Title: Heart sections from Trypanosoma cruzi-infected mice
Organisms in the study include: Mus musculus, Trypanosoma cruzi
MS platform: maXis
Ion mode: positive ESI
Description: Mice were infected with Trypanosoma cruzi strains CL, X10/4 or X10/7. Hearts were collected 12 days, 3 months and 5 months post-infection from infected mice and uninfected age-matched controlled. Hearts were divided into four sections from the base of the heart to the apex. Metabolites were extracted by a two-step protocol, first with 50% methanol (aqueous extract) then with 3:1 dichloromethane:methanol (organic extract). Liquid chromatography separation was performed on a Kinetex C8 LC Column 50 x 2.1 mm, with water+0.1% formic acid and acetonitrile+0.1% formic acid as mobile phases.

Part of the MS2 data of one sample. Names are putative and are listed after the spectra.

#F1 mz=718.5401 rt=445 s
'79.054','10' <C6H7+>|'81.071','29' <C6H9+>|'83.086','14' <C6H11+>|'85.100','6' <C6H13+>|'86.097','26' <C5H12N+>|'93.071','18' <C7H9+>|'95.088','25'|'97.102','8' <C7H13+>|'107.087','8' <C8H11+>|'109.101','9' <C8H13+>|'125.001','23'|'135.118','11' <C10H15+>|'184.074','100'|'185.078','8'|'280.262','6' <C18H34NO+>|'282.280','5' <C18H36NO+>|'308.297','9' <C20H38NO+>|'327.081','6'|'339.292','19' <C21H39O3+>|'340.299','7' <C24H38N+>|'353.314','5'|'466.537','7' <C32H68N+>|'575.505','13' <C37H67O4+>|'576.506','15'|'577.523','30' <C37H69O4+>|'578.524','18' <C33H73NO4P+>|'579.527','10'|'716.802','20'
#F2 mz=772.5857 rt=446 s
'79.054','7' <C6H7+>|'81.069','13' <C6H9+>|'83.086','8' <C6H11+>|'85.102','4' <C6H13+>|'86.097','26' <C5H12N+>|'93.070','7' <C7H9+>|'95.085','12' <C7H11+>|'107.086','8' <C8H11+>|'125.002','16'|'184.075','100'|'185.079','4'|'341.307','5' <C21H41O3+>|'628.542','6' <C37H75NO4P+>|'629.550','21' <C41H73O4+>|'630.557','7' <C37H77NO4P+>|'631.569','17' <C41H75O4+>|'632.568','4'
#F3 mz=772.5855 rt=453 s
'79.055','12' <C6H7+>|'81.069','13' <C6H9+>|'83.086','6' <C6H11+>|'86.097','16' <C5H12N+>|'91.054','9' <C7H7+>|'93.069','8' <C7H9+>|'95.086','15' <C7H11+>|'97.102','8' <C7H13+>|'109.103','5' <C8H13+>|'119.087','4' <C9H11+>|'121.101','5' <C9H13+>|'125.001','16'|'184.074','100'|'185.077','5'|'577.520','4' <C37H69O4+>|'627.532','5'|'628.548','6'|'629.551','15' <C41H73O4+>|'630.552','9'|'631.564','13'|'632.571','7' <C37H79NO4P+>
#F4 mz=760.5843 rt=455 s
'81.069','5' <C6H9+>|'86.097','18' <C5H12N+>|'95.086','5' <C7H11+>|'125.000','14'|'184.074','100'|'185.077','6'
#F5 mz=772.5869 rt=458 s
'79.055','14' <C6H7+>|'81.070','14' <C6H9+>|'83.085','13' <C6H11+>|'85.101','5' <C6H13+>|'86.096','24' <C5H12N+>|'91.054','5' <C7H7+>|'93.070','14' <C7H9+>|'95.086','14' <C7H11+>|'107.085','9' <C8H11+>|'109.101','13' <C8H13+>|'121.102','13' <C9H13+>|'125.000','23'|'135.117','4' <C10H15+>|'184.075','100'|'185.077','7'|'334.317','4'|'341.308','6' <C21H41O3+>|'628.547','5' <C37H75NO4P+>|'629.546','14'|'630.553','10'|'631.568','21' <C41H75O4+>|'632.571','8'
#F6 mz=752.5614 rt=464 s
'79.054','58' <C6H7+>|'81.070','100' <C6H9+>|'83.086','40' <C6H11+>|'86.097','27' <C5H12N+>|'91.054','36' <C7H7+>|'93.070','75' <C7H9+>|'95.086','72' <C7H11+>|'97.065','25' <C6H9O+>|'97.101','21' <C7H13+>|'105.070','23' <C8H9+>|'107.085','40' <C8H11+>|'109.102','43' <C8H13+>|'117.071','22' <C9H9+>|'119.086','18' <C9H11+>|'121.100','27'|'131.086','24' <C10H11+>|'133.101','21' <C10H13+>|'135.117','16' <C10H15+>|'184.073','91'|'292.303','27' <C20H38N+>|'361.273','54' <C23H37O3+>|'363.290','53' <C23H39O3+>|'364.290','18'|'365.308','30'|'387.297','25'|'391.330','34'|'607.561','18'|'613.559','16' <C41H73O3+>
#F7 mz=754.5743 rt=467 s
'79.054','48' <C6H7+>|'81.070','55' <C6H9+>|'83.049','14' <C5H7O+>|'83.085','33' <C6H11+>|'85.101','11' <C6H13+>|'86.097','52' <C5H12N+>|'91.055','44' <C7H7+>|'93.070','39' <C7H9+>|'95.086','46' <C7H11+>|'105.070','21' <C8H9+>|'107.085','15' <C8H11+>|'109.101','11' <C8H13+>|'119.086','11' <C9H11+>|'121.102','29' <C9H13+>|'125.001','16'|'133.102','12' <C10H13+>|'135.116','12'|'175.148','11' <C13H19+>|'184.075','100'|'292.304','12'|'361.275','22' <C23H37O3+>|'363.290','31' <C23H39O3+>|'364.294','10'|'367.319','24' <C23H43O3+>|'391.319','18' <C25H43O3+>|'615.570','14'|'752.566','11'|'754.577','15' <C43H81NO7P+ precursor>
#F8 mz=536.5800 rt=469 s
'81.070','2' <C6H9+>|'83.085','2' <C6H11+>|'84.086','1'|'85.102','7' <C6H13+>|'88.076','11' <C4H10NO+>|'102.092','6' <C5H12NO+>|'109.102','2' <C8H13+>|'111.067','1'|'116.108','3' <C6H14NO+>|'117.113','2'|'200.203','1' <C12H26NO+>|'254.284','4' <C17H36N+>|'256.266','1' <C16H34NO+>|'282.279','4' <C18H36NO+>|'282.316','5' <C19H40N+>|'283.320','1'|'284.297','27' <C18H38NO+>|'285.296','6'|'325.329','2'|'326.336','1'|'431.265','1'|'492.562','3'|'532.542','1'|'533.549','14'|'534.565','7'|'534.925','1'|'536.578','100' <C36H74NO+ precursor>

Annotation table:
F1 (718.5401): Ion formula C39H77NO8P+; adduct and structure open. Class: Glycerophospholipids. (p = 0.98)
F2 (772.5857): Ion formula C43H83NO8P+; adduct and structure open. Class: Glycerophospholipids. (p = 0.99)
F3 (772.5855): Ion formula C43H83NO8P+; adduct and structure open. Class: Glycerophospholipids.
F4 (760.5843): Fragments are those of a phosphatidylcholine. Mass fits PC 34:1, C42H82NO8P, as [M+H]+.
F5 (772.5869): Ion formula C43H83NO8P+; adduct and structure open. Class: Glycerophospholipids.
F6 (752.5614): Best ion formula, uncertain: C43H79NO7P+. Class: Glycerophospholipids.
F7 (754.5743): Ion formula C43H81NO7P+; adduct and structure open. Class: Glycerophospholipids. (p = 0.99)
F8 (536.5800): Likely formula C36H73NO ([M+H]+, ion C36H74NO+). Class: Fatty Acyls. (p = 0.90).
Structure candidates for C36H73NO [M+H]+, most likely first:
- N-octadecyloctadecanamide, CCCCCCCCCCCCCCCCCCNC(=O)CCCCCCCCCCCCCCCCC 0.51
- CCCCCCCCCCCCCCCCCCNC(=O)CCCCCCCCCCCCCCC(C)C (in silico) 0.03
- none of these 0.46
